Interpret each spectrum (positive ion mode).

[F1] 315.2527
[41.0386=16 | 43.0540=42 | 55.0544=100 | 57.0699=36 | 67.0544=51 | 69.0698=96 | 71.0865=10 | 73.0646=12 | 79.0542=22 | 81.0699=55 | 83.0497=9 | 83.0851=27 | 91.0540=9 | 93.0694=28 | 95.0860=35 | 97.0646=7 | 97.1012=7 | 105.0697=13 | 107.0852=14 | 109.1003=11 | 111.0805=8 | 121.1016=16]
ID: C18H35O4+; most likely C18H34O4 as [M+H]+. No structure assigned. Class: Fatty Acyls. Estimated probability 0.87. Retention 4.8 min.
Peak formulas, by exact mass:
  121.1016 C9H13+ loss of C9H22O4
  111.0805 C7H11O+
  109.1003 C8H13+
  107.0852 C8H11+
  105.0697 C8H9+
  97.1012 C7H13+
  97.0646 C6H9O+
  95.0860 C7H11+
  93.0694 C7H9+
  91.0540 C7H7+
  83.0851 C6H11+
  83.0497 C5H7O+
  81.0699 C6H9+
  79.0542 C6H7+
  73.0646 C4H9O+
  69.0698 C5H9+
  67.0544 C5H7+
  57.0699 C4H9+
  55.0544 C4H7+
  43.0540 C3H7+
  41.0386 C3H5+

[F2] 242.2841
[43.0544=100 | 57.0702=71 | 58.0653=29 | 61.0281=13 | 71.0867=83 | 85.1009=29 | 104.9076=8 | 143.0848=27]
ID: Ion formula C16H36N+; adduct and structure open. Estimated probability 1.00. Retention 4.9 min.
Peak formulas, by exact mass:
  85.1009 C6H13+ loss of C10H23N
  58.0653 C3H8N+ loss of C13H28
  57.0702 C4H9+ loss of C12H27N
  43.0544 C3H7+ loss of C13H29N

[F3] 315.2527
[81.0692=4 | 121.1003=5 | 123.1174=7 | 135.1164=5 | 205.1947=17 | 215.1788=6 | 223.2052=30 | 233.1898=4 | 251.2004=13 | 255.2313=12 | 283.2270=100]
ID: C18H35O4+; most likely C18H34O4 as [M+H]+. No structure assigned. Estimated probability 0.99. Retention 4.9 min.
Structure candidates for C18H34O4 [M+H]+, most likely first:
  Dimethyl hexadecanedioate, COC(=O)CCCCCCCCCCCCCCC(=O)OC, p=0.48
  none of these, p=0.52
Peak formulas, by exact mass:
  283.2270 C17H31O3+ loss of CH4O
  255.2313 C16H31O2+ loss of C2H4O2
  251.2004 C16H27O2+ loss of C2H8O2
  233.1898 C16H25O+ loss of C2H10O3
  223.2052 C15H27O+ loss of C3H8O3
  215.1788 C16H23+ loss of C2H12O4
  205.1947 C15H25+ loss of C3H10O4
  135.1164 C10H15+ loss of C8H20O4
  121.1003 C9H13+ loss of C9H22O4
  81.0692 C6H9+

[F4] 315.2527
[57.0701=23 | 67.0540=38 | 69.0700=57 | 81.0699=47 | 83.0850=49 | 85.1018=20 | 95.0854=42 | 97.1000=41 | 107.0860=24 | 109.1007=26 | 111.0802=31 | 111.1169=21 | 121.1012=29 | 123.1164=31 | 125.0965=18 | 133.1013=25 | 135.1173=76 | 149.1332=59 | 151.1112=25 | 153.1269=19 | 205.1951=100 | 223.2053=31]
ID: C18H35O4+; most likely C18H34O4 as [M+H]+. No structure assigned. Estimated probability 0.97. Retention 4.9 min.
Peak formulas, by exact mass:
  223.2053 C15H27O+ loss of C3H8O3
  205.1951 C15H25+ loss of C3H10O4
  153.1269 C10H17O+ loss of C8H18O3
  151.1112 C10H15O+ loss of C8H20O3
  133.1013 C10H13+ loss of C8H22O4
  123.1164 C9H15+ loss of C9H20O4
  121.1012 C9H13+ loss of C9H22O4
  111.1169 C8H15+
  111.0802 C7H11O+
  109.1007 C8H13+
  107.0860 C8H11+
  97.1000 C7H13+
  95.0854 C7H11+
  85.1018 C6H13+
  83.0850 C6H11+
  81.0699 C6H9+
  69.0700 C5H9+
  67.0540 C5H7+
  57.0701 C4H9+

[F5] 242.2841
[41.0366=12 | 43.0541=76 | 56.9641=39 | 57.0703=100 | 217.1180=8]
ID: Ion formula C16H36N+; adduct and structure open. Class: Organonitrogen compounds. Estimated probability 1.00. Retention 4.9 min.
Peak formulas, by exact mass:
  57.0703 C4H9+ loss of C12H27N
  43.0541 C3H7+ loss of C13H29N

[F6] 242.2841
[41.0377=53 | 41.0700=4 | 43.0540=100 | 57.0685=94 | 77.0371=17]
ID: Ion formula C16H36N+; adduct and structure open. Estimated probability 1.00. Retention 5.0 min.
Peak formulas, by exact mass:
  43.0540 C3H7+ loss of C13H29N
  41.0377 C3H5+

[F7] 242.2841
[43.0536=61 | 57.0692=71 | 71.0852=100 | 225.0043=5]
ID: Ion formula C16H36N+; adduct and structure open. Class: Organonitrogen compounds. Estimated probability 1.00. Retention 5.0 min.
Peak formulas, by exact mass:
  71.0852 C5H11+ loss of C11H25N
  57.0692 C4H9+ loss of C12H27N
  43.0536 C3H7+ loss of C13H29N

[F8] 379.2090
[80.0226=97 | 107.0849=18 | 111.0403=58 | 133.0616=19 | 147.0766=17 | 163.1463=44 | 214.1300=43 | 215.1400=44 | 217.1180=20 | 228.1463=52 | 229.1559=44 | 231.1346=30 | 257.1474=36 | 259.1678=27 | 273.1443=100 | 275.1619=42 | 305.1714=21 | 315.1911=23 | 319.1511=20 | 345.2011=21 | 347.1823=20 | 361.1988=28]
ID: C19H32NaO6+; most likely C19H32O6 as [M+Na]+. No structure assigned. Estimated probability 0.91. Retention 5.0 min.
Peak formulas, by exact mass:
  361.1988 C19H30NaO5+ loss of H2O
  347.1823 C18H28NaO5+ loss of CH4O
  319.1511 C16H24NaO5+ loss of C3H8O
  315.1911 C18H28NaO3+ loss of CH2O2 + H2O
  305.1714 C16H26NaO4+ loss of C3H6O2
  273.1443 C15H22NaO3+ loss of C4H10O3
  259.1678 C17H23O2+ loss of C2H9NaO4
  231.1346 C13H20NaO2+ loss of C6H12O4
  229.1559 C14H22NaO+ loss of C5H10O5
  228.1463 C14H21NaO+•
  217.1180 C12H18NaO2+ loss of C7H14O4
  215.1400 C13H20NaO+ loss of C6H12O5
  147.0766 C8H12NaO+
  133.0616 C7H10NaO+
  111.0403 C4H8NaO2+
  107.0849 C8H11+

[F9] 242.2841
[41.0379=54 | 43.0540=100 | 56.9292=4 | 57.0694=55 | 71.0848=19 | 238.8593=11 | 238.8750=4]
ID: Ion formula C16H36N+; adduct and structure open. Class: Organonitrogen compounds. Estimated probability 1.00. Retention 5.0 min.
Peak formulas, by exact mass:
  71.0848 C5H11+ loss of C11H25N
  57.0694 C4H9+ loss of C12H27N
  43.0540 C3H7+ loss of C13H29N
  41.0379 C3H5+

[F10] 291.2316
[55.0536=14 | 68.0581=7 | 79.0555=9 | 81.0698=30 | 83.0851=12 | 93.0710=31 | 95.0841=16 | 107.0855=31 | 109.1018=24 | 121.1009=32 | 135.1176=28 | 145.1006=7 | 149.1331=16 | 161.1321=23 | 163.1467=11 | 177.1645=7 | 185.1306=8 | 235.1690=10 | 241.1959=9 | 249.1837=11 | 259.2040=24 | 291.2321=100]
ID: Ion formula C19H31O2+; adduct and structure open. Class: Fatty Acyls. Estimated probability 1.00. Retention 5.1 min.
Peak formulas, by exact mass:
  291.2321 precursor
  259.2040 C18H27O+ loss of CH4O
  249.1837 C16H25O2+ loss of C3H6
  235.1690 C15H23O2+ loss of C4H8
  163.1467 C12H19+ loss of C7H12O2
  161.1321 C12H17+ loss of C7H14O2
  145.1006 C11H13+ loss of C8H18O2
  121.1009 C9H13+ loss of C10H18O2
  107.0855 C8H11+ loss of C11H20O2
  83.0851 C6H11+
  81.0698 C6H9+
  55.0536 C4H7+

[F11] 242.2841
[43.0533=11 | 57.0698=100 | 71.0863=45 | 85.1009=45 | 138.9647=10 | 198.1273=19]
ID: Ion formula C16H36N+; adduct and structure open. Estimated probability 1.00. Retention 5.1 min.
Peak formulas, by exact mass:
  85.1009 C6H13+ loss of C10H23N
  57.0698 C4H9+ loss of C12H27N
  43.0533 C3H7+ loss of C13H29N

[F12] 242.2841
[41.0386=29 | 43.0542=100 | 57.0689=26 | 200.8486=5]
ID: Ion formula C16H36N+; adduct and structure open. Class: Organonitrogen compounds. Estimated probability 1.00. Retention 5.1 min.
Peak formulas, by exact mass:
  57.0689 C4H9+ loss of C12H27N
  43.0542 C3H7+ loss of C13H29N
  41.0386 C3H5+

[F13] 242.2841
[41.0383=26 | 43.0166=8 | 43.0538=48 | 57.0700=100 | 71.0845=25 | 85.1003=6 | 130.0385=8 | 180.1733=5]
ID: Ion formula C16H36N+; adduct and structure open. Class: Organonitrogen compounds. Estimated probability 1.00. Retention 5.1 min.
Peak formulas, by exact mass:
  85.1003 C6H13+ loss of C10H23N
  71.0845 C5H11+ loss of C11H25N
  57.0700 C4H9+ loss of C12H27N
  43.0538 C3H7+ loss of C13H29N
  41.0383 C3H5+

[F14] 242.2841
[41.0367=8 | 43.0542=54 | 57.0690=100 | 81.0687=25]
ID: Ion formula C16H36N+; adduct and structure open. Class: Organonitrogen compounds. Estimated probability 1.00. Retention 5.1 min.
Peak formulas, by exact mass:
  57.0690 C4H9+ loss of C12H27N
  43.0542 C3H7+ loss of C13H29N

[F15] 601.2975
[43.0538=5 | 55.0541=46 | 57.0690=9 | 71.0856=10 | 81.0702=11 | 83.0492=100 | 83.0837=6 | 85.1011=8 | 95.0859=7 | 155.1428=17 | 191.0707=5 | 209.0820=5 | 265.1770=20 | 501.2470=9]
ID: C31H46NaO10+; most likely C31H46O10 as [M+Na]+. No structure assigned. Estimated probability 0.92. Retention 5.1 min.
Structure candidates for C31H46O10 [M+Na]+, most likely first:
  CC=C(C)C(=O)OC(c1cc(OC)c2c(c1)OCO2)C(C)OC(=O)C(C)(O)C(C)OC(=O)CCCCCCCCC (in silico), p=0.22
  none of these, p=0.78
Peak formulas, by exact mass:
  501.2470 C28H37O8+ loss of C3H9NaO2
  265.1770 C14H26NaO3+
  155.1428 C10H19O+
  95.0859 C7H11+
  85.1011 C6H13+
  83.0492 C5H7O+
  81.0702 C6H9+
  71.0856 C5H11+
  57.0690 C4H9+
  55.0541 C4H7+
  43.0538 C3H7+

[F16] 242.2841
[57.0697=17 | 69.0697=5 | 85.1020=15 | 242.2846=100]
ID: Ion formula C16H36N+; adduct and structure open. Class: Organonitrogen compounds. Estimated probability 1.00. Retention 5.2 min.
Peak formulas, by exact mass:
  242.2846 precursor
  69.0697 C5H9+ loss of C11H27N
  57.0697 C4H9+ loss of C12H27N

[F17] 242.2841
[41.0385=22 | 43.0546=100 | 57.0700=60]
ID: Ion formula C16H36N+; adduct and structure open. Class: Organonitrogen compounds. Estimated probability 1.00. Retention 5.2 min.
Peak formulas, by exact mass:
  57.0700 C4H9+ loss of C12H27N
  43.0546 C3H7+ loss of C13H29N
  41.0385 C3H5+

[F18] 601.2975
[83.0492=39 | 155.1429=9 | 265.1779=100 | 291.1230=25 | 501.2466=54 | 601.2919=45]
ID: C31H46NaO10+; most likely C31H46O10 as [M+Na]+. No structure assigned. Estimated probability 0.91. Retention 5.2 min.
Structure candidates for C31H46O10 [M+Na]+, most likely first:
  CC=C(C)C(=O)OC(c1cc(OC)c2c(c1)OCO2)C(C)OC(=O)C(C)(O)C(C)OC(=O)CCCCCCCCC (in silico), p=0.22
  none of these, p=0.78
Peak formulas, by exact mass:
  601.2919 precursor
  291.1230 C16H19O5+
  265.1779 C16H25O3+
  155.1429 C10H19O+
  83.0492 C5H7O+

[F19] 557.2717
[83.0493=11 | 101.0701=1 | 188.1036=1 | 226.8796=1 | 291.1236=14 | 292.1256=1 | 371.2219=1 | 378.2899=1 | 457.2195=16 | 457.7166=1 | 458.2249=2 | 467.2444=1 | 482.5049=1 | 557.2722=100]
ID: C29H42NaO9+; most likely C29H42O9 as [M+Na]+. No structure assigned. Estimated probability 0.92. Retention 5.2 min.
Peak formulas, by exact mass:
  557.2722 precursor
  371.2219 C23H31O4+ loss of C6H11NaO5
  83.0493 C5H7O+

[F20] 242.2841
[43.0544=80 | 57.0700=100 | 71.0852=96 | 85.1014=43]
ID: Ion formula C16H36N+; adduct and structure open. Estimated probability 1.00. Retention 5.2 min.
Peak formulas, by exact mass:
  85.1014 C6H13+ loss of C10H23N
  71.0852 C5H11+ loss of C11H25N
  57.0700 C4H9+ loss of C12H27N
  43.0544 C3H7+ loss of C13H29N

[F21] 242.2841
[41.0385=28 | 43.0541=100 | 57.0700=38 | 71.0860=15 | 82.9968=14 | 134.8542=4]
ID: Ion formula C16H36N+; adduct and structure open. Class: Organonitrogen compounds. Estimated probability 1.00. Retention 5.2 min.
Peak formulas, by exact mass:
  71.0860 C5H11+ loss of C11H25N
  57.0700 C4H9+ loss of C12H27N
  43.0541 C3H7+ loss of C13H29N
  41.0385 C3H5+

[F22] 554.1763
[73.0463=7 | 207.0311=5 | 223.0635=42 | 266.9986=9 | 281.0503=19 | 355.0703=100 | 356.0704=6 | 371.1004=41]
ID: No annotation. Retention 5.3 min.

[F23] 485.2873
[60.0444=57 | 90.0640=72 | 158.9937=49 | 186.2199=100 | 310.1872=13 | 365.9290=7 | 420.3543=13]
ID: Unassigned. Retention 5.4 min.

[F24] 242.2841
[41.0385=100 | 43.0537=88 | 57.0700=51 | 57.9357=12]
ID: Ion formula C16H36N+; adduct and structure open. Class: Organonitrogen compounds. Estimated probability 1.00. Retention 5.4 min.
Peak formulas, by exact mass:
  57.0700 C4H9+ loss of C12H27N
  43.0537 C3H7+ loss of C13H29N
  41.0385 C3H5+

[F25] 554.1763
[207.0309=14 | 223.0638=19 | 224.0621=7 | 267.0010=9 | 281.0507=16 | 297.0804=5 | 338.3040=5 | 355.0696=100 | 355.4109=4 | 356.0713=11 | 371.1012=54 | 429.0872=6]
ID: Unknown. Retention 5.4 min.

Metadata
Organism or sample type: Thapsia garganica
Preparation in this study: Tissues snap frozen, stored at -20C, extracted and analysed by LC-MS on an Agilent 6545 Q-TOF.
Data set: Thapsia Chemical Defense
MassIVE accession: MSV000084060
